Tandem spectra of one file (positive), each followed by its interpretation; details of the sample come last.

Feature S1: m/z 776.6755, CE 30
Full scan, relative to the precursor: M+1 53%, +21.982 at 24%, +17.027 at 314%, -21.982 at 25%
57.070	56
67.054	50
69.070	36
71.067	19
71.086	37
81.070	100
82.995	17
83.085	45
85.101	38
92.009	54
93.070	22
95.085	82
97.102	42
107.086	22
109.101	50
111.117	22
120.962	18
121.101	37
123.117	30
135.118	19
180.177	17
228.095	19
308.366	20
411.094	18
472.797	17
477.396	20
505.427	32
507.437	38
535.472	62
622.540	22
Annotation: Ion formula C48H90NO6+; adduct and structure open. Class: Glycerolipids. Retention time: 23.6 min.
Peak formulas, by exact mass: 57.070 C4H9+; 67.054 C5H7+; 69.070 C5H9+; 71.086 C5H11+; 81.070 C6H9+; 83.085 C6H11+; 85.101 C6H13+; 93.070 C7H9+; 95.085 C7H11+; 97.102 C7H13+; 107.086 C8H11+; 109.101 C8H13+; 111.117 C8H15+; 121.101 C9H13+; 123.117 C9H15+; 135.118 C10H15+; 535.472 C34H63O4+; 622.540 C38H72NO5+

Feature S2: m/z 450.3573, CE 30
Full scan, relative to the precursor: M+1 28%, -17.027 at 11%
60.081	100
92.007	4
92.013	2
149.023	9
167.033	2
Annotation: Ion formula C27H48NO4+; adduct and structure open. Retention time: 23.6 min.
Peak formulas, by exact mass: 60.081 C3H10N+; 149.023 C8H5O3+

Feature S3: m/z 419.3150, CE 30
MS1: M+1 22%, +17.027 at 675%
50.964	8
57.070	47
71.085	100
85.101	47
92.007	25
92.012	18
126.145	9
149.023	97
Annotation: Ion formula C26H43O4+; adduct and structure open. Class: Benzene and substituted derivatives. Retention time: 23.5 min.
Peak formulas, by exact mass: 57.070 C4H9+; 71.085 C5H11+; 85.101 C6H13+; 149.023 C8H5O3+

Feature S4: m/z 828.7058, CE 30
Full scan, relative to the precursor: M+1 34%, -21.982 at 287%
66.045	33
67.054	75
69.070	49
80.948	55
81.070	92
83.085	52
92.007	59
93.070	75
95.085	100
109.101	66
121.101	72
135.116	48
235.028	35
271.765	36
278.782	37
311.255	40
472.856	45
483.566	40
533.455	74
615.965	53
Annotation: Best ion formula, uncertain: C52H94NO6+. Retention time: 23.5 min.
Peak formulas, by exact mass: 67.054 C5H7+; 69.070 C5H9+; 81.070 C6H9+; 83.085 C6H11+; 93.070 C7H9+; 95.085 C7H11+; 109.101 C8H13+; 121.101 C9H13+; 135.116 C10H15+; 533.455 C34H61O4+

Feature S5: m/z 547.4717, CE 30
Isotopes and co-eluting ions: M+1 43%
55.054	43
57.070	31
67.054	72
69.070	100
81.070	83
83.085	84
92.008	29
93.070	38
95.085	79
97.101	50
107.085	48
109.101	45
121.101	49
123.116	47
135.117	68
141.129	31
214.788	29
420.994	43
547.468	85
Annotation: Ion formula C35H63O4+; adduct and structure open. Class: Glycerolipids. Retention time: 23.6 min.
Peak formulas, by exact mass: 55.054 C4H7+; 57.070 C4H9+; 67.054 C5H7+; 69.070 C5H9+; 81.070 C6H9+; 83.085 C6H11+; 93.070 C7H9+; 95.085 C7H11+; 97.101 C7H13+; 107.085 C8H11+; 109.101 C8H13+; 121.101 C9H13+; 123.116 C9H15+; 135.117 C10H15+; 547.468 C35H63O4+ precursor

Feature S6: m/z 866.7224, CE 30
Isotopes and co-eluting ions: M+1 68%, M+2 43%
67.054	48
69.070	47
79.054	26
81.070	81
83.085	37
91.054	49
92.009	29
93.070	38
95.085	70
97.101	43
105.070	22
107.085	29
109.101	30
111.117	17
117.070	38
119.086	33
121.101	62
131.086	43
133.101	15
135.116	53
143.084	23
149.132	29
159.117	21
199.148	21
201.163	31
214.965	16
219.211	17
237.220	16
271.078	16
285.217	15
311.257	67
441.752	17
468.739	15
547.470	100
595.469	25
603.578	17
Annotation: Level 3: TG 52:7 | C55H92O6 | [M+NH4]+. Retention time: 23.6 min.
Peak formulas, by exact mass: 67.054 C5H7+; 69.070 C5H9+; 79.054 C6H7+; 81.070 C6H9+; 83.085 C6H11+; 91.054 C7H7+; 93.070 C7H9+; 95.085 C7H11+; 97.101 C7H13+; 105.070 C8H9+; 107.085 C8H11+; 109.101 C8H13+; 111.117 C8H15+; 117.070 C9H9+; 119.086 C9H11+; 121.101 C9H13+; 131.086 C10H11+; 133.101 C10H13+; 135.116 C10H15+; 143.084 C11H11+; 149.132 C11H17+; 159.117 C12H15+; 199.148 C15H19+; 201.163 C15H21+; 237.220 C16H29O+; 311.257 C19H35O3+; 547.470 C35H63O4+; 595.469 C39H63O4+

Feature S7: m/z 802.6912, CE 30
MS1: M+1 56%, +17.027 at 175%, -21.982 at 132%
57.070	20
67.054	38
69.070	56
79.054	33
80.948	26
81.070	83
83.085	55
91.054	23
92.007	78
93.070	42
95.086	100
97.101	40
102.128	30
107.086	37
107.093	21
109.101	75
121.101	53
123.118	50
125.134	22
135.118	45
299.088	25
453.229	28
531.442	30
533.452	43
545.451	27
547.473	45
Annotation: Ion formula C50H92NO6+; adduct and structure open. Class: Glycerolipids. Retention time: 23.6 min.
Peak formulas, by exact mass: 57.070 C4H9+; 67.054 C5H7+; 69.070 C5H9+; 79.054 C6H7+; 81.070 C6H9+; 83.085 C6H11+; 91.054 C7H7+; 93.070 C7H9+; 95.086 C7H11+; 97.101 C7H13+; 107.086 C8H11+; 109.101 C8H13+; 121.101 C9H13+

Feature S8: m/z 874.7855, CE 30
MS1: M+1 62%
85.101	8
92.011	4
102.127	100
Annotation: Ion formula C55H104NO6+; adduct and structure open. Class: Glycerolipids. Retention time: 23.6 min.
Peak formulas, by exact mass: 85.101 C6H13+

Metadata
Source: Mus musculus
Acquired on: Thermo Q Exactive Orbitrap
Preparation in this study: Modified Folch extraction (methanol/chloroform/water 5:5:2) with internal standards; UHPLC on Accucore C30 column, Q Exactive Orbitrap, positive mode, full MS 200-2000 m/z with data-dependent MS2.
Dose: 100 uM
Time: 96 h
Treatment: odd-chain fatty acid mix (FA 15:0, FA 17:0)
Genotype: wild type
Material: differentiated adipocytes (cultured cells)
Strain: 3T3-L1
Study: Quantifying acyl-chain diversity in isobaric compound lipids containing monomethyl branched-chain fatty acids
Accession: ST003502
